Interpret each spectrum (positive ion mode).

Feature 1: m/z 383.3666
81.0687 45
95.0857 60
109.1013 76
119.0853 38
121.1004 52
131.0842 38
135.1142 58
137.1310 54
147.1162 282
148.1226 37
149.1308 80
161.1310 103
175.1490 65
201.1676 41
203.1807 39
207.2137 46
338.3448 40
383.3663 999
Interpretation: Ion formula C28H47+; adduct and structure open. RT 13.6 min.
Fragment ions: 81.0687 C6H9+; 95.0857 C7H11+; 109.1013 C8H13+; 119.0853 C9H11+; 121.1004 C9H13+; 131.0842 C10H11+; 137.1310 C10H17+; 147.1162 C11H15+; 161.1310 C12H17+; 383.3663 precursor

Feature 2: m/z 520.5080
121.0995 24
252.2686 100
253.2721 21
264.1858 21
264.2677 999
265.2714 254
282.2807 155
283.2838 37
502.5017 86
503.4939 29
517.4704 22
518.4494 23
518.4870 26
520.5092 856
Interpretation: [M+H-H2O]+ of Cer 18:1;O2/16:0, C34H67NO3 (rule-based lipid annotation). RT 13.9 min.
Fragment ions: 252.2686 C17H34N+; 264.2677 C18H34N+; 520.5092 precursor

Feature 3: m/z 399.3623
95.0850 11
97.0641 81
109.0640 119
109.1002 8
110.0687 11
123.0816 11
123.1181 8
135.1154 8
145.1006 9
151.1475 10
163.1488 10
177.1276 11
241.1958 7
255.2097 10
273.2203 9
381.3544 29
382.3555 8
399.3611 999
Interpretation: C28H47O+; most likely C28H46O as [M+H]+. No structure assigned. RT 13.4 min.
Candidates for C28H46O [M+H]+, with the chance of each: 0.48 campest-4-en-3-one, CC(C)C(C)CCC(C)C1CCC2C3CCC4=CC(=O)CCC4(C)C3CCC12C; 0.10 CCC(C)CCCC(C)C1CCC2C3CCC4=CC(=O)CCC4(C)C3CCC12C; 0.04 CCC(CCCC1CCC2C3CCC4=CC(=O)CCC4(C)C3CCC12C)C(C)C; 0.04 CC(C)CCCC(C)C1CCC2C3C(C)CC4=CC(=O)CCC4(C)C3CCC12C; 0.04 CC(C)CCCC(C)C1CCC2C3CC(C)C4=CC(=O)CCC4(C)C3CCC12C; 0.30 other
Fragment ions: 95.0850 C7H11+; 97.0641 C6H9O+; 109.0640 C7H9O+; 109.1002 C8H13+; 135.1154 C10H15+; 145.1006 C11H13+; 151.1475 C11H19+; 177.1276 C12H17O+; 255.2097 C19H27+; 273.2203 C19H29O+; 399.3611 precursor

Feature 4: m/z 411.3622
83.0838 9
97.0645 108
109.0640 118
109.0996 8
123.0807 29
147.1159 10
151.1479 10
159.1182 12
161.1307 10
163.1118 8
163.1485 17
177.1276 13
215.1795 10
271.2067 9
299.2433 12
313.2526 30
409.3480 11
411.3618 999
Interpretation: C29H47O+; most likely C29H46O as [M+H]+. No structure assigned. RT 13.1 min.
Candidates for C29H46O [M+H]+, with the chance of each: 0.21 Stigmasta-4,22-dien-3-one, CCC(C=CC(C)C1CCC2C3CCC4=CC(=O)CCC4(C)C3CCC12C)C(C)C; 0.03 C=C(CCC(C)C1CCC2C3CCC4=CC(=O)CCC4(C)C3CCC12C)C(C)CC; 0.76 other
Fragment ions: 97.0645 C6H9O+; 109.0640 C7H9O+; 123.0807 C8H11O+; 147.1159 C11H15+; 151.1479 C11H19+; 163.1118 C11H15O+; 177.1276 C12H17O+; 215.1795 C16H23+; 313.2526 C22H33O+; 411.3618 precursor

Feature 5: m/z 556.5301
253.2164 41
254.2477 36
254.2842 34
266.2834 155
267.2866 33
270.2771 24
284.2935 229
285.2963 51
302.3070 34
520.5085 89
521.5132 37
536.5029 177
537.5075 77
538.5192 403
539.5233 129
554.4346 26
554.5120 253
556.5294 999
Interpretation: C34H70NO4+; most likely C34H69NO4 as [M+H]+. No structure assigned. RT 13.2 min.
Fragment ions: 253.2164 C16H29O2+; 254.2477 C16H32NO+; 254.2842 C17H36N+; 266.2834 C18H36N+; 270.2771 C17H36NO+; 284.2935 C18H38NO+; 520.5085 C34H66NO2+; 538.5192 C34H68NO3+; 556.5294 precursor

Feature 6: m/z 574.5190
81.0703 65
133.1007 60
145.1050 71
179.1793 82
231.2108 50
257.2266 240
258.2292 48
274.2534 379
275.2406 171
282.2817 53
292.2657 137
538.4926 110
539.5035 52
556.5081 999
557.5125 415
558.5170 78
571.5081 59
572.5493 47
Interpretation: C37H68NO3+; most likely C37H67NO3 as [M+H]+. No structure assigned. RT 13.3 min.
Fragment ions: 81.0703 C6H9+; 133.1007 C10H13+; 179.1793 C13H23+; 231.2108 C17H27+; 257.2266 C19H29+; 556.5081 C37H66NO2+

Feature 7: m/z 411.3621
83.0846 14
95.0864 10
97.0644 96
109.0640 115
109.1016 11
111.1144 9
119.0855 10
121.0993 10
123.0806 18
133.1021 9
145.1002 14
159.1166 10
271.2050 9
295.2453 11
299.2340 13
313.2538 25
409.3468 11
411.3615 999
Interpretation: C29H47O+; most likely C29H46O as [M+H]+. No structure assigned. RT 13.1 min.
Candidates for C29H46O [M+H]+, with the chance of each: 0.21 Stigmasta-4,22-dien-3-one, CCC(C=CC(C)C1CCC2C3CCC4=CC(=O)CCC4(C)C3CCC12C)C(C)C; 0.03 C=C(CCC(C)C1CCC2C3CCC4=CC(=O)CCC4(C)C3CCC12C)C(C)CC; 0.76 other
Fragment ions: 83.0846 C6H11+; 97.0644 C6H9O+; 109.0640 C7H9O+; 109.1016 C8H13+; 119.0855 C9H11+; 123.0806 C8H11O+; 145.1002 C11H13+; 159.1166 C12H15+; 271.2050 C19H27O+; 411.3615 precursor

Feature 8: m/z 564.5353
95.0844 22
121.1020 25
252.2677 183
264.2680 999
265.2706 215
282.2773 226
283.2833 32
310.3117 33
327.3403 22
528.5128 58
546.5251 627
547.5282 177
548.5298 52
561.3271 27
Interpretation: [M+H]+ of Cer 18:1;O2/18:1, C36H69NO3 (rule-based lipid annotation). RT 14.0 min.
Fragment ions: 252.2677 C17H34N+; 264.2680 C18H34N+; 282.2773 C18H36NO+; 528.5128 C36H66NO+

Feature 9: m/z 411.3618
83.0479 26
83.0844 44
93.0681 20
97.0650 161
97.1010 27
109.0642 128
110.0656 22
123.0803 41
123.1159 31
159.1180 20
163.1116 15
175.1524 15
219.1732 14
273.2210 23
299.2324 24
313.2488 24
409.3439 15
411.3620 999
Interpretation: C29H47O+; most likely C29H46O as [M+H]+. No structure assigned. RT 13.1 min.
Candidates for C29H46O [M+H]+, with the chance of each: 0.21 Stigmasta-4,22-dien-3-one, CCC(C=CC(C)C1CCC2C3CCC4=CC(=O)CCC4(C)C3CCC12C)C(C)C; 0.03 C=C(CCC(C)C1CCC2C3CCC4=CC(=O)CCC4(C)C3CCC12C)C(C)CC; 0.76 other
Fragment ions: 83.0479 C5H7O+; 83.0844 C6H11+; 97.0650 C6H9O+; 97.1010 C7H13+; 109.0642 C7H9O+; 123.0803 C8H11O+; 123.1159 C9H15+; 163.1116 C11H15O+; 219.1732 C15H23O+; 273.2210 C19H29O+; 411.3620 precursor

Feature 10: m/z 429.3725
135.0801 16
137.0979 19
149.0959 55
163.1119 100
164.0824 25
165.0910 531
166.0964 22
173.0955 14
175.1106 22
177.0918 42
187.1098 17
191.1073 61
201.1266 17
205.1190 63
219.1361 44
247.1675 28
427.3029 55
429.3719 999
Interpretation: Ion formula C29H49O2+; adduct and structure open. Likely class: Prenol lipids. RT 13.5 min.
Candidates for C29H48O2 [M+H]+, with the chance of each: 0.26 Cc1c(C)c2c(c(C)c1O)CCC(C)(C=CCC(C)CCCC(C)CCCC(C)C)O2; 0.74 other
Fragment ions: 149.0959 C10H13O+; 163.1119 C11H15O+; 165.0910 C10H13O2+; 175.1106 C12H15O+; 219.1361 C14H19O2+; 247.1675 C16H23O2+; 429.3719 precursor

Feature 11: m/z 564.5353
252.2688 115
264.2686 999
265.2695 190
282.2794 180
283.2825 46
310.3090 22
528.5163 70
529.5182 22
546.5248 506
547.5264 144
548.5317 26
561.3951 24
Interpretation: Head-group and chain ions give ceramide: Cer 18:1;O2/18:1, C36H69NO3, [M+H]+. RT 14.0 min.
Fragment ions: 252.2688 C17H34N+; 264.2686 C18H34N+; 282.2794 C18H36NO+; 546.5248 C36H68NO2+

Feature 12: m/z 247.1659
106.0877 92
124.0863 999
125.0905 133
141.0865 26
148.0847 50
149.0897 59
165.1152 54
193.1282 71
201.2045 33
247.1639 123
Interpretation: Ion formula C12H19N6+; adduct and structure open. RT 14.5 min.
Fragment ions: 124.0863 C6H10N3+; 247.1639 precursor

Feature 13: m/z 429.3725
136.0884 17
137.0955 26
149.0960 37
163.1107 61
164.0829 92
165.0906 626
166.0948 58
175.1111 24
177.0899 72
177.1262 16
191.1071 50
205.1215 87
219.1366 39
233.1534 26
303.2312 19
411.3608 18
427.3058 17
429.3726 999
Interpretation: Ion formula C29H49O2+; adduct and structure open. RT 13.6 min.
Fragment ions: 137.0955 C9H13O+; 149.0960 C10H13O+; 163.1107 C11H15O+; 164.0829 C10H12O2+•; 165.0906 C10H13O2+; 177.0899 C11H13O2+; 205.1215 C13H17O2+; 219.1366 C14H19O2+; 233.1534 C15H21O2+; 429.3726 precursor

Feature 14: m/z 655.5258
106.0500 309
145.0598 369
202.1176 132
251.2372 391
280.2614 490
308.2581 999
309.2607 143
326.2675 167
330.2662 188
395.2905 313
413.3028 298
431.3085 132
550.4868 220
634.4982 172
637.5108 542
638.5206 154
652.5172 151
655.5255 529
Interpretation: C37H71N2O7+; most likely C37H70N2O7 as [M+H]+. No structure assigned. RT 13.1 min.
Candidates for C37H70N2O7 [M+H]+, with the chance of each: 0.49 CC(C)CCCCCCCCCCCC(=O)OC(CCCCCCCCCCCC(C)C)CC(=O)NCC(=O)NC(CO)C(=O)O; 0.05 NAGlySer 15:0/17:0, CCCCCCCCCCCCCCC(=O)OC(CCCCCCCC)CCCCCCCC(=O)NCC(=O)NC(CO)C(=O)O; 0.46 other
Fragment ions: 106.0500 C3H8NO3+; 145.0598 C5H9N2O3+; 251.2372 C17H31O+; 280.2614 C18H34NO+; 308.2581 C19H34NO2+; 326.2675 C19H36NO3+; 330.2662 C21H34N2O+•; 395.2905 C22H39N2O4+; 431.3085 C22H43N2O6+; 637.5108 C37H69N2O6+; 638.5206 C37H70N2O6+•; 655.5255 precursor

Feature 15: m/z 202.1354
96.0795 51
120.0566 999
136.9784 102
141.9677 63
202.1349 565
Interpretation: Ion formula C11H21ClN+; adduct and structure open. RT 14.2 min.
Fragment ions: 96.0795 C6H10N+; 120.0566 C5H11ClN+; 202.1349 precursor

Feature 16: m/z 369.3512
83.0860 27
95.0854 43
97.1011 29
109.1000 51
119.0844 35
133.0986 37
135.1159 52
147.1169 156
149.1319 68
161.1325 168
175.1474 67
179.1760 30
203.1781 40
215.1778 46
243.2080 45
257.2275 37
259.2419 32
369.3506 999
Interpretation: Ion formula C27H45+; adduct and structure open. RT 13.3 min.
Fragment ions: 83.0860 C6H11+; 95.0854 C7H11+; 97.1011 C7H13+; 109.1000 C8H13+; 119.0844 C9H11+; 135.1159 C10H15+; 147.1169 C11H15+; 149.1319 C11H17+; 161.1325 C12H17+; 175.1474 C13H19+; 203.1781 C15H23+; 215.1778 C16H23+; 259.2419 C19H31+; 369.3506 precursor

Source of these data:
Organism: Mus musculus
MS platform: Bruker impact HD (Q-TOF)
Preparation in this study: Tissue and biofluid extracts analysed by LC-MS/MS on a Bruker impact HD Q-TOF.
Time: embryonic day 17.5
Dataset: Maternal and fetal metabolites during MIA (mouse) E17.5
Keywords: Microbiome, pregnancy, fetomaternal
Repository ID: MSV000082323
